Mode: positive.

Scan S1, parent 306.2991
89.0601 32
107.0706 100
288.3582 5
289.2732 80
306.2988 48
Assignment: C17H40NO3+; most likely C17H36O3 as [M+NH4]+. No structure assigned. Likely class: Organooxygen compounds. Estimated probability 0.95. RT 2.4 min.
Annotated peaks: 306.2988 C17H40NO3+ precursor; 289.2732 C17H37O3+; 107.0706 C4H11O3+
Ranked candidates for C17H36O3 [M+NH4]+: 2-(2-tridecoxyethoxy)ethanol, CCCCCCCCCCCCCOCCOCCO: 0.44; 2-[2-(11-methyldodecoxy)ethoxy]ethanol, CC(C)CCCCCCCCCCOCCOCCO: 0.03; something else: 0.53

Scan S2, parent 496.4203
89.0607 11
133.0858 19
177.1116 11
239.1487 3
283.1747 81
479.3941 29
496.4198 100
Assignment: C26H58NO7+; most likely C26H54O7 as [M+NH4]+. No structure assigned. Likely class: Organooxygen compounds. Estimated probability 0.99. RT 2.5 min.
Annotated peaks: 496.4198 C26H58NO7+ precursor; 479.3941 C26H55O7+; 283.1747 C12H27O7+; 239.1487 C10H23O6+
Ranked candidates for C26H54O7 [M+NH4]+: 3,6,9,12,15,18-Hexaoxadotriacontan-1-ol, CCCCCCCCCCCCCCOCCOCCOCCOCCOCCOCCO: 0.30; CCCCCCCCCCCCC(C)OCCOCCOCCOCCOCCOCCO (in silico): 0.07; something else: 0.63

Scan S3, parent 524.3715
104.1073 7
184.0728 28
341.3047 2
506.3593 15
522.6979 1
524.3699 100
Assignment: Fragments are those of a lysophosphatidylcholine. Mass fits LPC 18:0, C26H54NO7P, as [M+H]+. Branching and the place of the chain on the backbone are not determined. RT 2.5 min.
Annotated peaks: 524.3699 C26H55NO7P+ precursor; 506.3593 C26H53NO6P+; 341.3047 C21H41O3+; 184.0728 C5H15NO4P+; 104.1073 C5H14NO+

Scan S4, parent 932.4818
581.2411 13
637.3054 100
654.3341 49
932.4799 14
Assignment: No annotation. RT 2.6 min.

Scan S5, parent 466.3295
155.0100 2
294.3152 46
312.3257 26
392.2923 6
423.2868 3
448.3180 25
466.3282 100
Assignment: C23H49NO6P+; most likely C23H48NO6P as [M+H]+. No structure assigned. Likely class: Glycerophospholipids. Estimated probability 0.98. RT 2.9 min.
Annotated peaks: 466.3282 C23H49NO6P+ precursor; 448.3180 C23H47NO5P+; 423.2868 C21H44O6P+; 392.2923 C20H43NO4P+; 312.3257 C20H42NO+; 294.3152 C20H40N+; 155.0100 C3H8O5P+

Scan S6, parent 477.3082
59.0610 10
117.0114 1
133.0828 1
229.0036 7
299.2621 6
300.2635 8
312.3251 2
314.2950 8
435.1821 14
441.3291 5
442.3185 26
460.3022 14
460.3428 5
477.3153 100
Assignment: Unknown. RT 2.9 min.

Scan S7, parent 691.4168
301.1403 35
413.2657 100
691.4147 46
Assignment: Ion formula C40H60NaO8+; adduct and structure open. Estimated probability 0.92. RT 3.1 min.
Annotated peaks: 691.4147 C40H60NaO8+ precursor; 413.2657 C24H38NaO4+; 301.1403 C16H22NaO4+

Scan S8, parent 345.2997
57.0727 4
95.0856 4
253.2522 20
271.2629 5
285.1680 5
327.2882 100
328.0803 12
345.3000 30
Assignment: Ion formula C20H41O4+; adduct and structure open. Estimated probability 1.00. RT 3.1 min.
Annotated peaks: 345.3000 C20H41O4+ precursor; 327.2882 C20H39O3+; 271.2629 C17H35O2+; 253.2522 C17H33O+; 95.0856 C7H11+

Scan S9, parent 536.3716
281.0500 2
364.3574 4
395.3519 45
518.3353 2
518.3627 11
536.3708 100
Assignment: lysophosphatidylethanolamine; LPE 22:1; C27H54NO7P; [M+H]+. RT 3.6 min.
Annotated peaks: 536.3708 C27H55NO7P+ precursor; 518.3627 C27H53NO6P+; 395.3519 C25H47O3+; 364.3574 C24H46NO+

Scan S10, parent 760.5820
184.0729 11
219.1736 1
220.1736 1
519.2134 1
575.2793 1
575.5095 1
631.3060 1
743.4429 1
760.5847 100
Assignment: Level 3: PC 34:1 | C42H82NO8P | [M+H]+. Only the total of carbons and double bonds is known. RT 3.7 min.
Annotated peaks: 760.5847 C42H83NO8P+ precursor; 219.1736 C15H23O+; 184.0729 C5H15NO4P+

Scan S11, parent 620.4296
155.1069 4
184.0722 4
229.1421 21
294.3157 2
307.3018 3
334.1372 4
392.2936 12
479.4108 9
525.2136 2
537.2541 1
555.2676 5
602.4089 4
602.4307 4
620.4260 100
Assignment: Precursor ion composition C32H63NO8P+; no structure assigned. RT 3.7 min.
Annotated peaks: 620.4260 C32H63NO8P+ precursor; 479.4108 C30H55O4+; 392.2936 C20H43NO4P+; 294.3157 C20H40N+; 184.0722 C9H12O4+•; 155.1069 C9H15O2+

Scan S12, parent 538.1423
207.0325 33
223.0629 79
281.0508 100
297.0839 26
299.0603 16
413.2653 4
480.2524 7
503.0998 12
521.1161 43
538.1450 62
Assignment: No confident match or formula. RT 4.0 min.

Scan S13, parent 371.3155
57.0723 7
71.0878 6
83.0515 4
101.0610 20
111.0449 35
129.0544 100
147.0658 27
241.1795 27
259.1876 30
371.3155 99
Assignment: [M+H]+, C22H42O4, CCCCC(CC)COC(=O)CCCCC(=O)OCC(CC)CCCC, Di(2-ethylhexyl) adipate [level 2] Isomers are not excluded. Class: Fatty Acyls. RT 4.2 min.
Annotated peaks: 371.3155 C22H43O4+ precursor; 241.1795 C14H25O3+ (piece *C(=O)CCCCC(=O)OCC(CC)CCCC); 147.0658 C6H11O4+; 129.0544 C6H9O3+; 111.0449 C6H7O2+

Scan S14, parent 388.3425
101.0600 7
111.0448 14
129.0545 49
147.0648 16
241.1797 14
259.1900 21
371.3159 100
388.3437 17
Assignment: Ion formula C22H46NO4+; adduct and structure open. Estimated probability 1.00. RT 4.2 min.
Annotated peaks: 388.3437 C22H46NO4+ precursor; 371.3159 C22H43O4+; 259.1900 C14H27O4+; 147.0648 C6H11O4+; 129.0545 C6H9O3+; 111.0448 C6H7O2+; 101.0600 C5H9O2+

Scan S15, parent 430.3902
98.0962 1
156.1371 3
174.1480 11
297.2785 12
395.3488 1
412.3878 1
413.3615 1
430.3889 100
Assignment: C25H52NO4+; most likely C25H51NO4 as [M+H]+. No structure assigned. Likely class: Fatty Acyls. Estimated probability 0.97. RT 4.3 min.
Annotated peaks: 430.3889 C25H52NO4+ precursor; 413.3615 C25H49O4+; 297.2785 C19H37O2+; 174.1480 C9H20NO2+; 98.0962 C6H12N+
Ranked candidates for C25H51NO4 [M+H]+: CCCCCCCCCCCCCCCC(=O)OC(C)CN(CC(C)O)CC(C)O (in silico): 0.17; something else: 0.83

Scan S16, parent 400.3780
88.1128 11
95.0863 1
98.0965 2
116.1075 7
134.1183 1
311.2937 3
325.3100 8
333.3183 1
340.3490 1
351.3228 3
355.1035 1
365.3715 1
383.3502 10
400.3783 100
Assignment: C24H50NO3+; most likely C24H49NO3 as [M+H]+. No structure assigned. Likely class: Fatty Acyls. Estimated probability 0.95. RT 4.4 min.
Annotated peaks: 400.3783 C24H50NO3+ precursor; 383.3502 C24H47O3+; 325.3100 C21H41O2+; 311.2937 C20H39O2+; 134.1183 C6H16NO2+; 116.1075 C6H14NO+; 98.0965 C6H12N+; 95.0863 C7H11+; 88.1128 C5H14N+
Ranked candidates for C24H49NO3 [M+H]+: N,N-bis(2-hydroxypropyl)octadecanamide, CCCCCCCCCCCCCCCCCC(=O)N(CC(C)O)CC(C)O: 0.06; N,N-bis(3-hydroxypropyl)octadecanamide, CCCCCCCCCCCCCCCCCC(=O)N(CCCO)CCCO: 0.04; something else: 0.90

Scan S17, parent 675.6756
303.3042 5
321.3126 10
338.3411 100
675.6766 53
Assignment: Ion formula C44H87N2O2+; adduct and structure open. Likely class: Fatty Acyls. Estimated probability 0.98. RT 4.6 min.
Annotated peaks: 675.6766 C44H87N2O2+ precursor; 338.3411 C22H44NO+; 303.3042 C22H39+

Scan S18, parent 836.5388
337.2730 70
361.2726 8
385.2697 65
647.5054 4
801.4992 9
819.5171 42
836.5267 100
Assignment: C46H79NO10P+; most likely C46H75O10P as [M+NH4]+. No structure assigned. Likely class: Glycerophospholipids. Estimated probability 0.99. RT 4.6 min.
Annotated peaks: 819.5171 C46H76O10P+; 385.2697 C18H42O6P+; 361.2726 C23H37O3+; 337.2730 C21H37O3+

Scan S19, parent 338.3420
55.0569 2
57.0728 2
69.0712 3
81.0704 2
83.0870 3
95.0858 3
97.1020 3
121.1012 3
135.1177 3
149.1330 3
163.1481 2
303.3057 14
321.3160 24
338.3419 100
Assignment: Ion formula C22H44NO+; adduct and structure open. Estimated probability 1.00. RT 4.6 min.
Annotated peaks: 338.3419 C22H44NO+ precursor; 321.3160 C22H41O+; 303.3057 C22H39+; 163.1481 C12H19+; 149.1330 C11H17+; 135.1177 C10H15+; 121.1012 C9H13+; 97.1020 C7H13+; 95.0858 C7H11+; 81.0704 C6H9+

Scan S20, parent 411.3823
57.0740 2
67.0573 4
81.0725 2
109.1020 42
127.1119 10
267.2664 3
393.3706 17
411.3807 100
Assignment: Ion formula C26H51O3+; adduct and structure open. Likely class: Fatty Acyls. Estimated probability 1.00. RT 4.6 min.
Annotated peaks: 411.3807 C26H51O3+ precursor; 393.3706 C26H49O2+; 127.1119 C8H15O+; 109.1020 C8H13+

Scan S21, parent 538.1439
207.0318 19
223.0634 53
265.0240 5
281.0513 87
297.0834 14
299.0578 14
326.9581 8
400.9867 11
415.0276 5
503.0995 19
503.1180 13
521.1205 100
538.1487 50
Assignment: Not annotated. RT 4.6 min.

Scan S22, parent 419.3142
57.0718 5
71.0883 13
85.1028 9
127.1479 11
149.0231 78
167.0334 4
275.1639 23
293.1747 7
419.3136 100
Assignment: Ion formula C26H43O4+; adduct and structure open. Likely class: Benzene and substituted derivatives. Estimated probability 0.99. RT 5.0 min.
Annotated peaks: 419.3136 C26H43O4+ precursor; 293.1747 C17H25O4+; 275.1639 C17H23O3+; 167.0334 C8H7O4+; 149.0231 C8H5O3+; 127.1479 C9H19+

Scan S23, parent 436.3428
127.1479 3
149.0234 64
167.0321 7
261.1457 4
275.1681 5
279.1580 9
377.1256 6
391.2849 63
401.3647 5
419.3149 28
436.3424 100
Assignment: C26H46NO4+; most likely C26H42O4 as [M+NH4]+. No structure assigned. Estimated probability 0.93. RT 5.0 min.
Annotated peaks: 436.3424 C26H46NO4+ precursor; 419.3149 C26H43O4+; 391.2849 C24H39O4+; 279.1580 C16H23O4+; 149.0234 C8H5O3+; 127.1479 C9H19+

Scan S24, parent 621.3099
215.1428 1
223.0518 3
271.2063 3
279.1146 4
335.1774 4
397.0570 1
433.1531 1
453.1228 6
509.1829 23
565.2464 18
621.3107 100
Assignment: C33H51O7P2+; most likely C33H50O7P2 as [M+H]+. No structure assigned. Likely class: Benzene and substituted derivatives. Estimated probability 0.92. RT 5.0 min.
Annotated peaks: 621.3107 C33H51O7P2+ precursor; 565.2464 C29H43O7P2+; 509.1829 C25H35O7P2+; 453.1228 C21H27O7P2+; 433.1531 C19H31O7P2+; 335.1774 C19H28O3P+; 279.1146 C15H20O3P+; 271.2063 C19H27O+; 223.0518 C11H12O3P+; 215.1428 C15H19O+
Ranked candidates for C33H50O7P2 [M+H]+: CC(C)(C)c1ccc(OP2OCC3(CO2)COP(=O)(Oc2ccc(C(C)(C)C)cc2C(C)(C)C)OC3)c(C(C)(C)C)c1: 0.30; CC(C)(C)c1ccc(OP2(=O)OCC3(CO2)COP(=O)(c2ccc(C(C)(C)C)cc2C(C)(C)C)OC3)c(C(C)(C)C)c1 (in silico): 0.04; something else: 0.66

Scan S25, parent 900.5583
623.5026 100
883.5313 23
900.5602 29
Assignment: C47H83NO13P+; most likely C47H79O13P as [M+NH4]+. No structure assigned. Likely class: Glycerophospholipids. Estimated probability 1.00. RT 5.1 min.
Annotated peaks: 900.5602 C47H83NO13P+ precursor; 883.5313 C47H80O13P+

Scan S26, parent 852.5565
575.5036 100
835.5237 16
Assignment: Lipid: PI 34:2 (C43H79O13P, [M+NH4]+). RT 5.3 min.
Annotated peaks: 575.5036 C37H67O4+

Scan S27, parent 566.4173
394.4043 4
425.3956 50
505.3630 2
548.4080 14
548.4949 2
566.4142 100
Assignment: LPE 24:0, C29H60NO7P, [M+H]+; lysophosphatidylethanolamine by its class-specific fragments. The spectrum gives chain length, not branching or attachment site. RT 5.3 min.
Annotated peaks: 566.4142 C29H61NO7P+ precursor; 548.4080 C29H59NO6P+; 505.3630 C27H54O6P+; 394.4043 C26H52NO+

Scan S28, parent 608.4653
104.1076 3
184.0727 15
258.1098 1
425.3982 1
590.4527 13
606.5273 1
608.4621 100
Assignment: Fragments are those of a lysophosphatidylcholine. Mass fits LPC 24:0, C32H66NO7P, as [M+H]+. RT 5.3 min.
Annotated peaks: 608.4621 C32H67NO7P+ precursor; 590.4527 C32H65NO6P+; 425.3982 C27H53O3+; 258.1098 C8H21NO6P+; 184.0727 C5H15NO4P+; 104.1076 C5H14NO+

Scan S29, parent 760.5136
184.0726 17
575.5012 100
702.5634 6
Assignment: Fragments are those of a phosphatidylserine. Mass fits PS 34:2, C40H74NO10P, as [M+H]+. RT 5.3 min.
Annotated peaks: 575.5012 C37H67O4+

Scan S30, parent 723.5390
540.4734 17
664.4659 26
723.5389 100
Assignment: C39H77N2NaO6P+; most likely C39H77N2O6P as [M+Na]+. No structure assigned. Estimated probability 0.97. RT 5.4 min.
Annotated peaks: 723.5389 C39H77N2NaO6P+ precursor; 664.4659 C36H68NNaO6P+; 540.4734 C34H63NNaO2+

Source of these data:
Sample metadata: run type: pooled QC
Data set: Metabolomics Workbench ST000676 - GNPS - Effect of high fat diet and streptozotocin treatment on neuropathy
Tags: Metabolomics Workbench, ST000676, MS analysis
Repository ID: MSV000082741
